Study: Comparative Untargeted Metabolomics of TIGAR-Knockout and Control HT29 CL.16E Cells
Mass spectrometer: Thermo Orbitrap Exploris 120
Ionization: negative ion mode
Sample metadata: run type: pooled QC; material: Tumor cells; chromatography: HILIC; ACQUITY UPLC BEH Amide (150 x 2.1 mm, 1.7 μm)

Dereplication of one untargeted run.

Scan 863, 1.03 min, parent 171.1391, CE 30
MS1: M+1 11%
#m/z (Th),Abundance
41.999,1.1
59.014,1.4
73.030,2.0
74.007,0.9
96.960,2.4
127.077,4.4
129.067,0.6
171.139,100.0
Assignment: Likely formula C10H20O2 ([M-H]-, ion C10H19O2-).
Annotated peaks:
  59.014 C2H3O2-
  73.030 C3H5O2-
  127.077 C7H11O2-
  171.139 C10H19O2- (precursor)
Possible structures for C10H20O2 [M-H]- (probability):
  2,3,4,5-tetramethylhexanoic acid, CC(C)C(C)C(C)C(C)C(=O)O, p=5%
  2,4-dimethyl-3-propan-2-ylpentanoic acid, CC(C)C(C(C)C)C(C)C(=O)O, p=4%
  3,3-diethyl-2-methylpentanoic acid, CCC(CC)(CC)C(C)C(=O)O, p=4%
  not listed, p=87%

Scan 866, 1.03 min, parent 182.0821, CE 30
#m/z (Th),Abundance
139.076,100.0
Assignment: Likely formula C9H13NO3 ([M-H]-, ion C9H12NO3-).
Annotated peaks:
  139.076 C8H11O2-

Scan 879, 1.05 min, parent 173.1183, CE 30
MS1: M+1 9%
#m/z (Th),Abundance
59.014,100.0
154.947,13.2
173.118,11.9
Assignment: Likely formula C9H18O3 ([M-H]-, ion C9H17O3-).
Annotated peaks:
  59.014 C2H3O2-
  173.118 C9H17O3- (precursor)

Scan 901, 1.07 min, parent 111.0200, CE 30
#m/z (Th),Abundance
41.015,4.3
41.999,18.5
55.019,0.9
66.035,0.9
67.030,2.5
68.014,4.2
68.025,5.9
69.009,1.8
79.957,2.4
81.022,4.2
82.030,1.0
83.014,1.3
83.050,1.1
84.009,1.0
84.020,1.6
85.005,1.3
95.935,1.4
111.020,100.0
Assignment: Ion formula C4H3N2O2-; adduct and structure open.
Annotated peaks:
  41.999 CNO-
  55.019 C3H3O-
  67.030 C3H3N2-
  68.014 C3H2NO-
  69.009 C2HN2O-
  84.009 C3H2NO2-
  85.005 C2HN2O2-
  111.020 C4H3N2O2- (precursor)

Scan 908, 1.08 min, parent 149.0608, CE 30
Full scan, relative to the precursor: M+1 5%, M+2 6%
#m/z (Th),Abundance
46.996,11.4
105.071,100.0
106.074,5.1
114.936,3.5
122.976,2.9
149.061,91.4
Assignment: Likely formula C9H10O2 ([M-H]-, ion C9H9O2-).
Annotated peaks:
  105.071 C8H9-
  149.061 C9H9O2- (precursor)
Possible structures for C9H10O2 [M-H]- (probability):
  Hydrocinnamic acid, O=C(O)CCc1ccccc1, p=29%
  2,3-dimethylbenzoic acid, Cc1cccc(C(=O)O)c1C, p=12%
  2,6-dimethylbenzoic acid, Cc1cccc(C)c1C(=O)O, p=8%
  2,4-dimethylbenzoic acid, Cc1ccc(C(=O)O)c(C)c1, p=6%
  Hydratropic acid, CC(C(=O)O)c1ccccc1, p=6%
  not listed, p=39%

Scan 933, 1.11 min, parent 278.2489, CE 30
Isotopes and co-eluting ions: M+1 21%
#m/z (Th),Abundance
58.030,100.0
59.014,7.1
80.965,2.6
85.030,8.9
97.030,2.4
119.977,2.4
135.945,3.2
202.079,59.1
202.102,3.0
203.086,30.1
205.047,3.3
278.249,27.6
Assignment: Ion formula C18H32NO-; adduct and structure open. Another ion of the same compound would help confirm this.
Annotated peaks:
  58.030 C2H4NO-
  278.249 C18H32NO- (precursor)

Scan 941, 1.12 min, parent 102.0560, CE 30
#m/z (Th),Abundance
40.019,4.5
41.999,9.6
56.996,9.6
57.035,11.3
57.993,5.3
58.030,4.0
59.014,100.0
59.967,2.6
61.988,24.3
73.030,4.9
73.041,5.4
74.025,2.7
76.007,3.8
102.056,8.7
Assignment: Ion formula C4H8NO2-; adduct and structure open.
Annotated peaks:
  40.019 C2H2N-
  41.999 CNO-
  57.035 C3H5O-
  57.993 CNO2-
  59.014 C2H3O2-
  73.030 C3H5O2-
  102.056 C4H8NO2- (precursor)

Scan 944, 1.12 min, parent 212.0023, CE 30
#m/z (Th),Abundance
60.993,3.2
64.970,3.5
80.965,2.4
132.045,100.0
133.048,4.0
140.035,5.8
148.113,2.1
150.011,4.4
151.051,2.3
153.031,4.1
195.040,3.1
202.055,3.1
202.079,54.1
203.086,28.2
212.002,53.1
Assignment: Likely formula C8H7NO4S ([M-H]-, ion C8H6NO4S-).
Annotated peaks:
  132.045 C8H6NO-
  140.035 C6H6NO3-
  212.002 C8H6NO4S- (precursor)
Possible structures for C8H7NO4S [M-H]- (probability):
  Indoxyl sulfate, O=S(=O)(O)Oc1c[nH]c2ccccc12, p=20%
  1H-indol-7-yl hydrogen sulfate, O=S(=O)(O)Oc1cccc2cc[nH]c12, p=6%
  O=S(=O)(O)Oc1ccc2[nH]ccc2c1 (in silico), p=3%
  not listed, p=71%

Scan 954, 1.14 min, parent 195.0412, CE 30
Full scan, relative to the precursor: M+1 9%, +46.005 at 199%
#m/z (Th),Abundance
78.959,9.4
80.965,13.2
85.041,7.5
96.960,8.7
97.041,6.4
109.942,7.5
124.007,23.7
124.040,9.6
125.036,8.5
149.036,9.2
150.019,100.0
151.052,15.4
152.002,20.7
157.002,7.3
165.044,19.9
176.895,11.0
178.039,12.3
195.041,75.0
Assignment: Ion formula C8H7N2O4-; adduct and structure open.
Annotated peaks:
  97.041 C4H5N2O-
  124.040 C6H6NO2-
  125.036 C5H5N2O2-
  149.036 C7H5N2O2-
  150.019 C7H4NO3-
  151.052 C7H7N2O2-
  178.039 C8H6N2O3-•
  195.041 C8H7N2O4- (precursor)

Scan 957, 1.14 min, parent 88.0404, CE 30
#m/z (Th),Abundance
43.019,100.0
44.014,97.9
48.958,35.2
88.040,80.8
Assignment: Ion formula C3H6NO2-; adduct and structure open.
Annotated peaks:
  43.019 C2H3O-
  44.014 CH2NO-
  88.040 C3H6NO2- (precursor)

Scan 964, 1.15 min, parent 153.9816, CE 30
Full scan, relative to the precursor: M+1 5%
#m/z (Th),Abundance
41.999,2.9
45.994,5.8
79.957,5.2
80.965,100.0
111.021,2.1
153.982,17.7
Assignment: Likely formula C2H5NO5S ([M-H]-, ion C2H4NO5S-). Likely class: Organic sulfonic acids and derivatives.
Annotated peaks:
  80.965 HO3S-
  153.982 C2H4NO5S- (precursor)
Possible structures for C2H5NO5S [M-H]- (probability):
  2-nitroethanesulfonic acid, O=[N+]([O-])CCS(=O)(=O)O, p=58%
  not listed, p=42%

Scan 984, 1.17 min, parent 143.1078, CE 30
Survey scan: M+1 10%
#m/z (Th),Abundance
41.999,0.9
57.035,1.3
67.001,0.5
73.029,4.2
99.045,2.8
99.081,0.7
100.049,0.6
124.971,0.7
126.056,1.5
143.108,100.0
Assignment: Likely formula C8H16O2 ([M-H]-, ion C8H15O2-).
Annotated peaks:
  57.035 C3H5O-
  73.029 C3H5O2-
  99.045 C5H7O2-
  99.081 C6H11O-
  143.108 C8H15O2- (precursor)

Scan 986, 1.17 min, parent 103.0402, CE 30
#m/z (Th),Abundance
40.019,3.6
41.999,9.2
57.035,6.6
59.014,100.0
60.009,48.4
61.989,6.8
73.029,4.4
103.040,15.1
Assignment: Ion formula C4H7O3-; adduct and structure open.
Annotated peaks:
  57.035 C3H5O-
  59.014 C2H3O2-
  73.029 C3H5O2-
  103.040 C4H7O3- (precursor)

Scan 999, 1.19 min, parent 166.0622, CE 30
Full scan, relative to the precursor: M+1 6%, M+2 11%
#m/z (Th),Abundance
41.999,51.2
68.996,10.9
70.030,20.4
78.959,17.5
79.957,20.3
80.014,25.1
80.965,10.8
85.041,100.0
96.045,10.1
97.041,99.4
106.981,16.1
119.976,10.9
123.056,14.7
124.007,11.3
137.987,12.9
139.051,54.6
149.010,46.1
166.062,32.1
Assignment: Ion formula C7H8N3O2-; adduct and structure open.
Annotated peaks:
  41.999 CNO-
  70.030 C3H4NO-
  80.014 C4H2NO-
  85.041 C3H5N2O-
  96.045 C5H6NO-
  97.041 C4H5N2O-
  123.056 C6H7N2O-
  139.051 C6H7N2O2-
  166.062 C7H8N3O2- (precursor)

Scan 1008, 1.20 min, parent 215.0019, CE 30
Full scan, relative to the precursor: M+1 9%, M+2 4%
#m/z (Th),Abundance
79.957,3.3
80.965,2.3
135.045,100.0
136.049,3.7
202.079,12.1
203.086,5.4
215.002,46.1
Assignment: Likely formula C8H8O5S ([M-H]-, ion C8H7O5S-). Likely class: Organic sulfuric acids and derivatives.
Annotated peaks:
  135.045 C8H7O2-
  215.002 C8H7O5S- (precursor)
Possible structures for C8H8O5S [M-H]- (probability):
  (5-ethenyl-2-hydroxyphenyl)oxidanesulfonic acid, C=Cc1ccc(O)c(OS(=O)(=O)O)c1, p=17%
  not listed, p=83%

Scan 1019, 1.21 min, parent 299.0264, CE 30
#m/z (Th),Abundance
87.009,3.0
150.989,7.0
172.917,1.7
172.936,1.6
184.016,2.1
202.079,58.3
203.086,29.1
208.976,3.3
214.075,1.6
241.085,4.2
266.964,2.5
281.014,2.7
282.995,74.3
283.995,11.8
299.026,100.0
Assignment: Unassigned.

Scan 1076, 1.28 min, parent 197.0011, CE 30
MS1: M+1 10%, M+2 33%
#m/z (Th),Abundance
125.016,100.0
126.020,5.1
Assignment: Likely formula C9H7ClO3 ([M-H]-, ion C9H6ClO3-). Likely class: Benzene and substituted derivatives.
Annotated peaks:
  125.016 C7H6Cl-
Possible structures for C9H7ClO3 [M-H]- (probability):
  3-(4-chlorophenyl)-2-oxopropanoic acid, O=C(O)C(=O)Cc1ccc(Cl)cc1, p=6%
  3-(3-chlorophenyl)-2-oxopropanoic acid, O=C(O)C(=O)Cc1cccc(Cl)c1, p=4%
  not listed, p=90%

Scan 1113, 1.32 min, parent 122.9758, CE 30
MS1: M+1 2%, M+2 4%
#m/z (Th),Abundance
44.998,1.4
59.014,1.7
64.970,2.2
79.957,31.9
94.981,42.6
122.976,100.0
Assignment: Likely formula C2H4O4S ([M-H]-, ion C2H3O4S-). Likely class: Organic sulfonic acids and derivatives.
Annotated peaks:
  64.970 HO2S-
  94.981 CH3O3S-
  122.976 C2H3O4S- (precursor)
Possible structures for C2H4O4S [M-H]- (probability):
  Sulfoacetaldehyde, O=CCS(=O)(=O)O, p=48%
  oxirane-2-sulfonic acid, O=S(=O)(O)C1CO1, p=4%
  not listed, p=48%

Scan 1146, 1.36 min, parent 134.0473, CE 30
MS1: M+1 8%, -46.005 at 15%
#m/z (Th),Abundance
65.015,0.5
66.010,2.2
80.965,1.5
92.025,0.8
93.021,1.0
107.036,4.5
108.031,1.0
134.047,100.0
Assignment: Ion formula C5H4N5-; adduct and structure open.
Annotated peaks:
  65.015 C3HN2-
  92.025 C4H2N3-
  107.036 C4H3N4-
  134.047 C5H4N5- (precursor)

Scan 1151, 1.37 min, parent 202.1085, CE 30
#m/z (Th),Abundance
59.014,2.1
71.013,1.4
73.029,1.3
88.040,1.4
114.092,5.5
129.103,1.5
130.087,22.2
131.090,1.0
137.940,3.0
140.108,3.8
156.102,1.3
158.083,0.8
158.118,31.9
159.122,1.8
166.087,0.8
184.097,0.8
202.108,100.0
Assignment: Likely formula C9H17NO4 ([M-H]-, ion C9H16NO4-). Likely class: Carboxylic acids and derivatives.
Annotated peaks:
  59.014 C2H3O2-
  71.013 C3H3O2-
  73.029 C3H5O2-
  88.040 C3H6NO2-
  114.092 C6H12NO-
  130.087 C6H12NO2-
  140.108 C8H14NO-
  156.102 C8H14NO2-
  158.118 C8H16NO2-
  202.108 C9H16NO4- (precursor)
Possible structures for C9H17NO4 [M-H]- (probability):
  N-Lactoyl-leucine (N-Lac-Leu), CC(C)CC(NC(=O)C(C)O)C(=O)O, p=24%
  N-Lactoyl-isoleucine (N-Lac-Ile), CCC(C)C(NC(=O)C(C)O)C(=O)O (in silico), p=4%
  not listed, p=72%
